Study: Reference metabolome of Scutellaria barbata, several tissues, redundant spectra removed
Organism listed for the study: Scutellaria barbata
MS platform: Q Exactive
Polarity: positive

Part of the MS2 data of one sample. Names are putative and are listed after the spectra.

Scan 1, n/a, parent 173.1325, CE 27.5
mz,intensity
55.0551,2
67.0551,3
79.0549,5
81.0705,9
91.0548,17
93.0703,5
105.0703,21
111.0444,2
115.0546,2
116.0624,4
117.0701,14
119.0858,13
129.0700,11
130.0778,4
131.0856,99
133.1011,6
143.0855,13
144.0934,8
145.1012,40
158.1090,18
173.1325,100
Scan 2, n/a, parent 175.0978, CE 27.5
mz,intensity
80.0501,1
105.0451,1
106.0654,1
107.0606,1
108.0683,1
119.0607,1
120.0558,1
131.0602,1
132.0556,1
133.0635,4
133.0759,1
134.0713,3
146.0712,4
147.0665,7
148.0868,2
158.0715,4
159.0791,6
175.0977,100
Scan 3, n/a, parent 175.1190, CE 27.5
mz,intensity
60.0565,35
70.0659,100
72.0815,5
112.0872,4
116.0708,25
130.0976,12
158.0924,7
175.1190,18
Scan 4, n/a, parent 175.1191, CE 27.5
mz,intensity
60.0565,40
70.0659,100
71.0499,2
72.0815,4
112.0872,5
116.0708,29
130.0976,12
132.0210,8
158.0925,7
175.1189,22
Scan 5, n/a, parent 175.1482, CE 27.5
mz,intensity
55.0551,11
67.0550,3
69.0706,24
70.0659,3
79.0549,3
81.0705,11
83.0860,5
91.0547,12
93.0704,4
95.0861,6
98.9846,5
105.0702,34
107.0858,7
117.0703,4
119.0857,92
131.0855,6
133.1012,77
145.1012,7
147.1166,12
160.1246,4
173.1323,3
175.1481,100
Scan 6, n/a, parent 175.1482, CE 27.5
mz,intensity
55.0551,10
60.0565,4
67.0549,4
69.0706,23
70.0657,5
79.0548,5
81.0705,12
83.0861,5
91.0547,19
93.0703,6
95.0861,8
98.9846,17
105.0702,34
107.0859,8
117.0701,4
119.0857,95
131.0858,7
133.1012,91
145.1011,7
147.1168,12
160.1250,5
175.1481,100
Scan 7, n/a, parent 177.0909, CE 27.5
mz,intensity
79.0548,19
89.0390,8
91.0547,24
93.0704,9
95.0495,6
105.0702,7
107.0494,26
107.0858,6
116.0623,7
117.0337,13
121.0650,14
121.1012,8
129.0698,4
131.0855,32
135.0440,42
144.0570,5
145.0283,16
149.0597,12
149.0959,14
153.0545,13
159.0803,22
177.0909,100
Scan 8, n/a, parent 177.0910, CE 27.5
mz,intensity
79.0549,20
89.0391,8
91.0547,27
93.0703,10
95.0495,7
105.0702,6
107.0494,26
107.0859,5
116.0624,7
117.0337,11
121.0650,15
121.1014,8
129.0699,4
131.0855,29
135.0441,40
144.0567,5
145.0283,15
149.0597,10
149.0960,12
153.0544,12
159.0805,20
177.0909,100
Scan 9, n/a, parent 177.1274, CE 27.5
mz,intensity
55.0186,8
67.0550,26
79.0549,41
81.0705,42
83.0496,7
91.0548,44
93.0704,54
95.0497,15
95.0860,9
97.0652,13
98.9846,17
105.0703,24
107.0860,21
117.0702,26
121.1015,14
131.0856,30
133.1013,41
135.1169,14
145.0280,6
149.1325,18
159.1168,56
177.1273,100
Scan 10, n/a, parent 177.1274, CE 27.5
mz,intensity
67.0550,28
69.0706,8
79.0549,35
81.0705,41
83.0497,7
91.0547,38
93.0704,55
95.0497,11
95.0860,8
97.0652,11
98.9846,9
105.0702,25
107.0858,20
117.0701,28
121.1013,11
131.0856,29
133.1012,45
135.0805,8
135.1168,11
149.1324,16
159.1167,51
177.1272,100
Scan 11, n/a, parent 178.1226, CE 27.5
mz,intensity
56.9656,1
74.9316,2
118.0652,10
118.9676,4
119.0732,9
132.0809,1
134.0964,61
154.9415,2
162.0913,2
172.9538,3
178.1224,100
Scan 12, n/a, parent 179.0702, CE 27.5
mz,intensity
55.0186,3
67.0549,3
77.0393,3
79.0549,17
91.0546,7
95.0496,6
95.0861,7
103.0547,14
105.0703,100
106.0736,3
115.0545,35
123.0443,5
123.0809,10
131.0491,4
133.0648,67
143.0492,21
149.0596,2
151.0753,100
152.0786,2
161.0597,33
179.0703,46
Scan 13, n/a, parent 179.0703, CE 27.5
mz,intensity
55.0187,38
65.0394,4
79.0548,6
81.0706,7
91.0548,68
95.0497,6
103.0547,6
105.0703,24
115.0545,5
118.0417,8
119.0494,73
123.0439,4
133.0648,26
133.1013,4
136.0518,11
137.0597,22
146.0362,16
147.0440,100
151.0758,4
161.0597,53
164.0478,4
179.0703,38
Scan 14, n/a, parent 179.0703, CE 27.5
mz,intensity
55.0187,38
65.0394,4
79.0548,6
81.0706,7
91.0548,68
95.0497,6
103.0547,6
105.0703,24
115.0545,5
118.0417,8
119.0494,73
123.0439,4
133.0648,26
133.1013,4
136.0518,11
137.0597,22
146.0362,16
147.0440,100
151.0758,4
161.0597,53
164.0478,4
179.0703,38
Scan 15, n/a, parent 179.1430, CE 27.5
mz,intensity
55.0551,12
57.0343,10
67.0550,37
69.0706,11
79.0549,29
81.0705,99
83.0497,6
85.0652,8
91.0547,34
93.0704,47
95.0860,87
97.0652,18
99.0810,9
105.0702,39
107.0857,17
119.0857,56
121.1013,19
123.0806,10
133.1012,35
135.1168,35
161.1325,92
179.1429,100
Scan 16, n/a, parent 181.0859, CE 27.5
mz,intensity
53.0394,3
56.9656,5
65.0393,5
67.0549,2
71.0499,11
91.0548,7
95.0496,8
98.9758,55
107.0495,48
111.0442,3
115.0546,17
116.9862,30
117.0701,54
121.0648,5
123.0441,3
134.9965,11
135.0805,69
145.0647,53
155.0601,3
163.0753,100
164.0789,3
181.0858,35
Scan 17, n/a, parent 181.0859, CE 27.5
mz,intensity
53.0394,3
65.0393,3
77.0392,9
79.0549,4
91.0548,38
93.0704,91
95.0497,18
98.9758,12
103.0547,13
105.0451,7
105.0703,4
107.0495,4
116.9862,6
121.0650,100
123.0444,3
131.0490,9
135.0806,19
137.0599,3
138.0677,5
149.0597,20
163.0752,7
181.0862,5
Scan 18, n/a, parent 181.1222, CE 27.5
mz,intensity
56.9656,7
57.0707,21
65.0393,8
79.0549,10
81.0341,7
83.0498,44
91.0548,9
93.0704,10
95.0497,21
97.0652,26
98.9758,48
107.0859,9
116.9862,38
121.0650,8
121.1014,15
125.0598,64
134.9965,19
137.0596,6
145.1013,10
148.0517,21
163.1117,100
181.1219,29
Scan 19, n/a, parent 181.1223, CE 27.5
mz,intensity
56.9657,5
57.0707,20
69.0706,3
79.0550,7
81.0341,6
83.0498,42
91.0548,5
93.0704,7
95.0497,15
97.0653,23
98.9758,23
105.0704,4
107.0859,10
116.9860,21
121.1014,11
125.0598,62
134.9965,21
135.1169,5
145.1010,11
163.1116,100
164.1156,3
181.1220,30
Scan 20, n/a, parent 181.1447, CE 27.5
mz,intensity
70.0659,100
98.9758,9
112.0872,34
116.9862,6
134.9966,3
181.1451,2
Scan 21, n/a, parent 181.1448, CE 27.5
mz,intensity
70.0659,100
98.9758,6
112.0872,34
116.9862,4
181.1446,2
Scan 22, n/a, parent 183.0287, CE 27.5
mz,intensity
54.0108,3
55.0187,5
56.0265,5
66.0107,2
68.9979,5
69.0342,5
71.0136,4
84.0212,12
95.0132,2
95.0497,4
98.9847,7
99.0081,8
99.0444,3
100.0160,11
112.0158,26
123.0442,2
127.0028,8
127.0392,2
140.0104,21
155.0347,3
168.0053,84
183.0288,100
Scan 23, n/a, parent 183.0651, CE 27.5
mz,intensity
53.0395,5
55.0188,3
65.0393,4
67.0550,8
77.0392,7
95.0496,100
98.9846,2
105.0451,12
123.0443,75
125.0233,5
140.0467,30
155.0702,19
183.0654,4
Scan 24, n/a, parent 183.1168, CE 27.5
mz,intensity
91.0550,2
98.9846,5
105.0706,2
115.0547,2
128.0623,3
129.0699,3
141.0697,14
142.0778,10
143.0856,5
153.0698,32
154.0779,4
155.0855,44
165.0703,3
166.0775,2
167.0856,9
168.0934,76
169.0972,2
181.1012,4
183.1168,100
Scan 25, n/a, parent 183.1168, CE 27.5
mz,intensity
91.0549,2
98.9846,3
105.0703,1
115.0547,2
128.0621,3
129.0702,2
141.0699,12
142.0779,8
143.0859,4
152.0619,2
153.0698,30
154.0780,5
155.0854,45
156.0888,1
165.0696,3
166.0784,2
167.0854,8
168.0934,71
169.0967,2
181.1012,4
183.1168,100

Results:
1 (173.1325): The ion is C13H17+.
Annotated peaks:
  m/z 79.0549 C6H7+
  m/z 81.0705 C6H9+
  m/z 91.0548 C7H7+
  m/z 93.0703 C7H9+
  m/z 105.0703 C8H9+
  m/z 117.0701 C9H9+
  m/z 119.0858 C9H11+
  m/z 129.0700 C10H9+
  m/z 131.0856 C10H11+
  m/z 133.1011 C10H13+
  m/z 143.0855 C11H11+
  m/z 145.1012 C11H13+
  m/z 158.1090 C12H14+•
  m/z 173.1325 C13H17+ precursor
2 (175.0978): The ion is C9H11N4+.
Annotated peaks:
  m/z 80.0501 C5H6N+
  m/z 105.0451 C6H5N2+
  m/z 106.0654 C7H8N+
  m/z 107.0606 C6H7N2+
  m/z 119.0607 C7H7N2+
  m/z 120.0558 C6H6N3+
  m/z 131.0602 C8H7N2+
  m/z 132.0556 C7H6N3+
  m/z 133.0635 C7H7N3+•
  m/z 133.0759 C8H9N2+
  m/z 134.0713 C7H8N3+
  m/z 146.0712 C8H8N3+
  m/z 147.0665 C7H7N4+
  m/z 148.0868 C8H10N3+
  m/z 158.0715 C9H8N3+
  m/z 159.0791 C9H9N3+•
  m/z 175.0977 C9H11N4+ precursor
3 (175.1190): Neutral formula C6H14N4O2 ([M+H]+); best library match Arginine, SMILES N=C(N)NCCCC(N)C(=O)O. Class: Organic acids and derivatives / Carboxylic acids and derivatives.
Annotated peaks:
  m/z 70.0659 C4H8N+
  m/z 72.0815 C4H10N+
  m/z 112.0872 C5H10N3+
  m/z 116.0708 C5H10NO2+ from *CCCC(N)C(=O)O
  m/z 130.0976 C5H12N3O+
  m/z 158.0924 C6H12N3O2+
  m/z 175.1190 C6H15N4O2+ precursor
4 (175.1191): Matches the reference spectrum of Arginine. Formula C6H14N4O2, ion [M+H]+, structure N=C(N)NCCCC(N)C(=O)O. Class: Organic acids and derivatives > Carboxylic acids and derivatives.
Annotated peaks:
  m/z 70.0659 C4H8N+
  m/z 71.0499 C4H7O+
  m/z 72.0815 C4H10N+
  m/z 112.0872 C5H10N3+
  m/z 116.0708 C5H10NO2+ from *CCCC(N)C(=O)O
  m/z 130.0976 C5H12N3O+
  m/z 158.0925 C6H12N3O2+
  m/z 175.1189 C6H15N4O2+ precursor
5 (175.1482): The ion is C13H19+.
Chance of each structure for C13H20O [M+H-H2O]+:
  2,5,5-trimethyl-1,3,6,7-tetrahydronaphthalen-2-ol, CC1(O)CC=C2C(=CCCC2(C)C)C1: 12%
  CC1=CC2=CC(O)CC(C)(C)C2CC1 (in silico): 3%
  other: 85%
Annotated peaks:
  m/z 55.0551 C4H7+
  m/z 69.0706 C5H9+
  m/z 81.0705 C6H9+
  m/z 83.0860 C6H11+
  m/z 91.0547 C7H7+
  m/z 93.0704 C7H9+
  m/z 95.0861 C7H11+
  m/z 105.0702 C8H9+
  m/z 107.0858 C8H11+
  m/z 117.0703 C9H9+
  m/z 119.0857 C9H11+
  m/z 131.0855 C10H11+
  m/z 133.1012 C10H13+
  m/z 145.1012 C11H13+
  m/z 147.1166 C11H15+
  m/z 175.1481 C13H19+ precursor
6 (175.1482): The ion is C13H19+.
Chance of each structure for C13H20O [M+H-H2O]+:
  2,5,5-trimethyl-1,3,6,7-tetrahydronaphthalen-2-ol, CC1(O)CC=C2C(=CCCC2(C)C)C1: 12%
  CC1=CC2=CC(O)CC(C)(C)C2CC1 (in silico): 3%
  other: 85%
Annotated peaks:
  m/z 55.0551 C4H7+
  m/z 67.0549 C5H7+
  m/z 69.0706 C5H9+
  m/z 79.0548 C6H7+
  m/z 81.0705 C6H9+
  m/z 83.0861 C6H11+
  m/z 91.0547 C7H7+
  m/z 93.0703 C7H9+
  m/z 95.0861 C7H11+
  m/z 105.0702 C8H9+
  m/z 107.0859 C8H11+
  m/z 117.0701 C9H9+
  m/z 119.0857 C9H11+
  m/z 131.0858 C10H11+
  m/z 133.1012 C10H13+
  m/z 145.1011 C11H13+
  m/z 147.1168 C11H15+
  m/z 175.1481 C13H19+ precursor
7 (177.0909): The ion is C11H13O2+.
Annotated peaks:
  m/z 79.0548 C6H7+
  m/z 89.0390 C7H5+
  m/z 91.0547 C7H7+
  m/z 93.0704 C7H9+
  m/z 95.0495 C6H7O+
  m/z 105.0702 C8H9+
  m/z 107.0494 C7H7O+
  m/z 107.0858 C8H11+
  m/z 116.0623 C9H8+•
  m/z 117.0337 C8H5O+
  m/z 121.0650 C8H9O+
  m/z 121.1012 C9H13+
  m/z 129.0698 C10H9+
  m/z 131.0855 C10H11+
  m/z 135.0440 C8H7O2+
  m/z 144.0570 C10H8O+•
  m/z 149.0597 C9H9O2+
  m/z 149.0959 C10H13O+
  m/z 159.0803 C11H11O+
  m/z 177.0909 C11H13O2+ precursor
8 (177.0910): The ion is C11H13O2+.
Annotated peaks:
  m/z 79.0549 C6H7+
  m/z 89.0391 C7H5+
  m/z 91.0547 C7H7+
  m/z 93.0703 C7H9+
  m/z 95.0495 C6H7O+
  m/z 105.0702 C8H9+
  m/z 107.0494 C7H7O+
  m/z 107.0859 C8H11+
  m/z 116.0624 C9H8+•
  m/z 117.0337 C8H5O+
  m/z 121.0650 C8H9O+
  m/z 121.1014 C9H13+
  m/z 129.0699 C10H9+
  m/z 131.0855 C10H11+
  m/z 135.0441 C8H7O2+
  m/z 144.0567 C10H8O+•
  m/z 149.0597 C9H9O2+
  m/z 149.0960 C10H13O+
  m/z 159.0805 C11H11O+
  m/z 177.0909 C11H13O2+ precursor
9 (177.1274): The ion is C12H17O+.
Annotated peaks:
  m/z 55.0186 C3H3O+
  m/z 67.0550 C5H7+
  m/z 79.0549 C6H7+
  m/z 81.0705 C6H9+
  m/z 83.0496 C5H7O+
  m/z 91.0548 C7H7+
  m/z 93.0704 C7H9+
  m/z 95.0497 C6H7O+
  m/z 95.0860 C7H11+
  m/z 97.0652 C6H9O+
  m/z 105.0703 C8H9+
  m/z 107.0860 C8H11+
  m/z 117.0702 C9H9+
  m/z 121.1015 C9H13+
  m/z 131.0856 C10H11+
  m/z 133.1013 C10H13+
  m/z 135.1169 C10H15+
  m/z 149.1325 C11H17+
  m/z 159.1168 C12H15+
  m/z 177.1273 C12H17O+ precursor
10 (177.1274): The ion is C12H17O+.
Annotated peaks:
  m/z 67.0550 C5H7+
  m/z 69.0706 C5H9+
  m/z 79.0549 C6H7+
  m/z 81.0705 C6H9+
  m/z 83.0497 C5H7O+
  m/z 91.0547 C7H7+
  m/z 93.0704 C7H9+
  m/z 95.0497 C6H7O+
  m/z 95.0860 C7H11+
  m/z 97.0652 C6H9O+
  m/z 105.0702 C8H9+
  m/z 107.0858 C8H11+
  m/z 117.0701 C9H9+
  m/z 121.1013 C9H13+
  m/z 131.0856 C10H11+
  m/z 133.1012 C10H13+
  m/z 135.0805 C9H11O+
  m/z 135.1168 C10H15+
  m/z 149.1324 C11H17+
  m/z 159.1167 C12H15+
  m/z 177.1272 C12H17O+ precursor
11 (178.1226): Likely formula C11H15NO ([M+H]+, ion C11H16NO+).
Annotated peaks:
  m/z 118.0652 C8H8N+
  m/z 119.0732 C8H9N+•
  m/z 134.0964 C9H12N+
  m/z 178.1224 C11H16NO+ precursor
12 (179.0702): The ion is C10H11O3+.
Annotated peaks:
  m/z 79.0549 C6H7+
  m/z 91.0546 C7H7+
  m/z 95.0496 C6H7O+
  m/z 95.0861 C7H11+
  m/z 103.0547 C8H7+
  m/z 105.0703 C8H9+
  m/z 115.0545 C9H7+
  m/z 123.0443 C7H7O2+
  m/z 123.0809 C8H11O+
  m/z 131.0491 C9H7O+
  m/z 133.0648 C9H9O+
  m/z 143.0492 C10H7O+
  m/z 151.0753 C9H11O2+
  m/z 161.0597 C10H9O2+
  m/z 179.0703 C10H11O3+ precursor
13 (179.0703): Putatively Coniferyl aldehyde (C10H10O3, [M+H]+): COc1cc(C=CC=O)ccc1O Stereochemistry is not determined. Class: Phenols.
Annotated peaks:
  m/z 79.0548 C6H7+
  m/z 91.0548 C7H7+ benzyl/tropylium
  m/z 95.0497 C6H7O+
  m/z 103.0547 C8H7+
  m/z 105.0703 C8H9+
  m/z 115.0545 C9H7+
  m/z 119.0494 C8H7O+
  m/z 123.0439 C7H7O2+ from *c1ccc(O)c(OC)c1
  m/z 133.0648 C9H9O+
  m/z 136.0518 C8H8O2+•
  m/z 137.0597 C8H9O2+
  m/z 146.0362 C9H6O2+•
  m/z 147.0440 C9H7O2+ coumaroyl acylium
  m/z 161.0597 C10H9O2+
  m/z 179.0703 C10H11O3+ precursor
14 (179.0703): Neutral formula C10H10O3 ([M+H]+); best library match Coniferyl aldehyde, SMILES COc1cc(C=CC=O)ccc1O. Class: Phenols.
Annotated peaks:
  m/z 79.0548 C6H7+
  m/z 91.0548 C7H7+ benzyl/tropylium
  m/z 95.0497 C6H7O+
  m/z 103.0547 C8H7+
  m/z 105.0703 C8H9+
  m/z 115.0545 C9H7+
  m/z 119.0494 C8H7O+
  m/z 123.0439 C7H7O2+ from *c1ccc(O)c(OC)c1
  m/z 133.0648 C9H9O+
  m/z 136.0518 C8H8O2+•
  m/z 137.0597 C8H9O2+
  m/z 146.0362 C9H6O2+•
  m/z 147.0440 C9H7O2+ coumaroyl acylium
  m/z 161.0597 C10H9O2+
  m/z 179.0703 C10H11O3+ precursor
15 (179.1430): The ion is C12H19O+.
Chance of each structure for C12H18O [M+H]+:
  2-(cyclohexen-1-yl)cyclohexan-1-one, O=C1CCCCC1C1=CCCCC1: 11%
  other: 89%
Annotated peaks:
  m/z 55.0551 C4H7+
  m/z 57.0343 C3H5O+
  m/z 67.0550 C5H7+
  m/z 69.0706 C5H9+
  m/z 79.0549 C6H7+
  m/z 81.0705 C6H9+
  m/z 83.0497 C5H7O+
  m/z 85.0652 C5H9O+
  m/z 91.0547 C7H7+
  m/z 93.0704 C7H9+
  m/z 95.0860 C7H11+
  m/z 97.0652 C6H9O+
  m/z 99.0810 C6H11O+
  m/z 105.0702 C8H9+
  m/z 107.0857 C8H11+
  m/z 119.0857 C9H11+
  m/z 121.1013 C9H13+
  m/z 123.0806 C8H11O+
  m/z 133.1012 C10H13+
  m/z 135.1168 C10H15+
  m/z 161.1325 C12H17+
  m/z 179.1429 C12H19O+ precursor
16 (181.0859): Likely formula C10H12O3 ([M+H]+, ion C10H13O3+).
Chance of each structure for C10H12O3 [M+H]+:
  1-(2,4-Dihydroxyphenyl)-1-butanone, CCCC(=O)c1ccc(O)cc1O: 39%
  CC(C)C(=O)c1ccc(O)c(O)c1: 14%
  other: 47%
Annotated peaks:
  m/z 65.0393 C5H5+
  m/z 71.0499 C4H7O+
  m/z 91.0548 C7H7+
  m/z 95.0496 C6H7O+
  m/z 107.0495 C7H7O+
  m/z 115.0546 C9H7+
  m/z 117.0701 C9H9+
  m/z 121.0648 C8H9O+
  m/z 135.0805 C9H11O+
  m/z 145.0647 C10H9O+
  m/z 163.0753 C10H11O2+
  m/z 181.0858 C10H13O3+ precursor
17 (181.0859): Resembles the [M+H-H2O]+ spectrum of Vanylglycol (COc1cc(C(O)CO)ccc1O, m/z 167.0703); the precursor differs by +CH2. 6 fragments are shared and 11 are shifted. That gives C10H13O3+. Reads as one more CH2 (methylated form or homolog). The link is tentative.
Annotated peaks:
  m/z 53.0394 C4H5+
  m/z 65.0393 C5H5+
  m/z 77.0392 C6H5+
  m/z 79.0549 C6H7+
  m/z 91.0548 C7H7+
  m/z 93.0704 C7H9+
  m/z 95.0497 C6H7O+
  m/z 103.0547 C8H7+
  m/z 105.0703 C8H9+
  m/z 107.0495 C7H7O+
  m/z 121.0650 C8H9O+
  m/z 123.0444 C7H7O2+
  m/z 135.0806 C9H11O+
  m/z 137.0599 C8H9O2+
  m/z 149.0597 C9H9O2+
  m/z 163.0752 C10H11O2+
  m/z 181.0862 C10H13O3+ precursor
18 (181.1222): Likely formula C11H16O2 ([M+H]+, ion C11H17O2+).
Annotated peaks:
  m/z 57.0707 C4H9+
  m/z 65.0393 C5H5+
  m/z 79.0549 C6H7+
  m/z 81.0341 C5H5O+
  m/z 83.0498 C5H7O+
  m/z 91.0548 C7H7+
  m/z 93.0704 C7H9+
  m/z 95.0497 C6H7O+
  m/z 97.0652 C6H9O+
  m/z 107.0859 C8H11+
  m/z 121.0650 C8H9O+
  m/z 121.1014 C9H13+
  m/z 125.0598 C7H9O2+
  m/z 137.0596 C8H9O2+
  m/z 145.1013 C11H13+
  m/z 163.1117 C11H15O+
  m/z 181.1219 C11H17O2+ precursor
19 (181.1223): The ion is C11H17O2+.
Annotated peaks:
  m/z 57.0707 C4H9+
  m/z 79.0550 C6H7+
  m/z 81.0341 C5H5O+
  m/z 83.0498 C5H7O+
  m/z 91.0548 C7H7+
  m/z 93.0704 C7H9+
  m/z 95.0497 C6H7O+
  m/z 97.0653 C6H9O+
  m/z 105.0704 C8H9+
  m/z 107.0859 C8H11+
  m/z 121.1014 C9H13+
  m/z 125.0598 C7H9O2+
  m/z 135.1169 C10H15+
  m/z 145.1010 C11H13+
  m/z 163.1116 C11H15O+
  m/z 181.1220 C11H17O2+ precursor
20 (181.1447): The ion is C9H17N4+.
Annotated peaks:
  m/z 70.0659 C4H8N+
  m/z 112.0872 C5H10N3+
  m/z 181.1451 C9H17N4+ precursor
21 (181.1448): The ion is C9H17N4+.
Annotated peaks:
  m/z 70.0659 C4H8N+
  m/z 112.0872 C5H10N3+
  m/z 181.1446 C9H17N4+ precursor
22 (183.0287): The ion is C8H7O5+.
Annotated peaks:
  m/z 55.0187 C3H3O+
  m/z 68.9979 C3HO2+
  m/z 69.0342 C4H5O+
  m/z 71.0136 C3H3O2+
  m/z 95.0497 C6H7O+
  m/z 99.0081 C4H3O3+
  m/z 112.0158 C5H4O3+•
  m/z 127.0028 C5H3O4+
  m/z 140.0104 C6H4O4+•
  m/z 168.0053 C7H4O5+•
  m/z 183.0288 C8H7O5+ precursor
23 (183.0651): [M+H]+, C9H10O4, O(C)c1cc(C=O)cc(OC)c1O, Syringaldehyde [level 2]. (Benzenoids > Phenols).
Annotated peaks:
  m/z 53.0395 C4H5+
  m/z 55.0188 C3H3O+
  m/z 65.0393 C5H5+
  m/z 67.0550 C5H7+
  m/z 77.0392 C6H5+ phenyl
  m/z 95.0496 C6H7O+
  m/z 123.0443 C7H7O2+
  m/z 125.0233 C6H5O3+
  m/z 140.0467 C7H8O3+•
  m/z 155.0702 C8H11O3+
  m/z 183.0654 C9H11O4+ precursor
24 (183.1168): The ion is C14H15+.
Annotated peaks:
  m/z 129.0699 C10H9+
  m/z 141.0697 C11H9+
  m/z 142.0778 C11H10+•
  m/z 143.0856 C11H11+
  m/z 153.0698 C12H9+
  m/z 155.0855 C12H11+
  m/z 167.0856 C13H11+
  m/z 168.0934 C13H12+•
  m/z 183.1168 C14H15+ precursor
25 (183.1168): The ion is C14H15+.
Annotated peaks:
  m/z 141.0699 C11H9+
  m/z 142.0779 C11H10+•
  m/z 143.0859 C11H11+
  m/z 153.0698 C12H9+
  m/z 155.0854 C12H11+
  m/z 167.0854 C13H11+
  m/z 168.0934 C13H12+•
  m/z 183.1168 C14H15+ precursor
